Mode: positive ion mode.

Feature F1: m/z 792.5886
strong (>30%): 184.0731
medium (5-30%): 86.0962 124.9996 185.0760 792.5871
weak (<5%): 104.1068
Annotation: [M+H]+ of PC O-38:6, C46H82NO7P (rule-based lipid annotation). Sum composition; the individual chains are not resolved. It comes off at 1195 s.
Peaks:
  86.0962: C5H12N+
  124.9996: C2H6O4P+
  792.5871: precursor

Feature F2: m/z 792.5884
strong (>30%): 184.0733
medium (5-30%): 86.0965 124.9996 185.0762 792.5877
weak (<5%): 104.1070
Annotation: [M+H]+ of PC O-38:6, C46H82NO7P (rule-based lipid annotation). Only the total of carbons and double bonds is known. It comes off at 1196 s.
Peaks:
  86.0965: C5H12N+
  124.9996: C2H6O4P+
  792.5877: precursor

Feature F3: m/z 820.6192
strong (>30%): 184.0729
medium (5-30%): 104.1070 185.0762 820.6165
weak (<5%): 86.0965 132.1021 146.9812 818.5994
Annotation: Lipid: PC O-40:6 (C48H86NO7P, [M+H]+). Sum composition; the individual chains are not resolved. It comes off at 1197 s.
Peaks:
  86.0965: C5H12N+
  104.1070: C5H14NO+
  132.1021: C6H14NO2+
  820.6165: precursor

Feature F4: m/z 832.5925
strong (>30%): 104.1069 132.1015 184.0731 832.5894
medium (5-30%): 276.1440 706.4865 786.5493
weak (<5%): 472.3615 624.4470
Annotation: No annotation. It comes off at 1202 s.

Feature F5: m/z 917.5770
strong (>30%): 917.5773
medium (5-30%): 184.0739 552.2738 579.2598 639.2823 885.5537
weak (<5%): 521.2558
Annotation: Not annotated. It comes off at 1208 s.

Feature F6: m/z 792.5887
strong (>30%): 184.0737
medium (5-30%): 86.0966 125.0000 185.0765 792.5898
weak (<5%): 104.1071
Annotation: [M+H]+ of PC O-38:6, C46H82NO7P (rule-based lipid annotation). Only the total of carbons and double bonds is known. It comes off at 1209 s.
Peaks:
  86.0966: C5H12N+
  125.0000: C2H6O4P+
  792.5898: precursor

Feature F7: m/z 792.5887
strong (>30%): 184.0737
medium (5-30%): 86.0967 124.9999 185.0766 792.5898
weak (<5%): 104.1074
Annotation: Level 3: PC O-38:6 | C46H82NO7P | [M+H]+. It comes off at 1210 s.
Peaks:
  86.0967: C5H12N+
  124.9999: C2H6O4P+
  792.5898: precursor

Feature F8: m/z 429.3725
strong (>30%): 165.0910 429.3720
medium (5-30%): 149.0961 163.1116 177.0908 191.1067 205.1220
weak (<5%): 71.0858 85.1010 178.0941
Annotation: The ion is C29H49O2+. Class: Prenol lipids. Confidence 0.98. It comes off at 1212 s.
Peaks:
  149.0961: C10H13O+
  163.1116: C11H15O+
  165.0910: C10H13O2+
  177.0908: C11H13O2+
  191.1067: C12H15O2+
  205.1220: C13H17O2+
  429.3720: precursor

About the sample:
Organism or sample type: Orbicella faveolata
Instrument: impact II
Preparation in this study: Coral tissue extracted with methanol, dried and resuspended; LC-MS/MS on Bruker impact II QTOF.
Material: coral tissue extract
Treatment: epoxy
Setting: ECA
Time: Summer
Study: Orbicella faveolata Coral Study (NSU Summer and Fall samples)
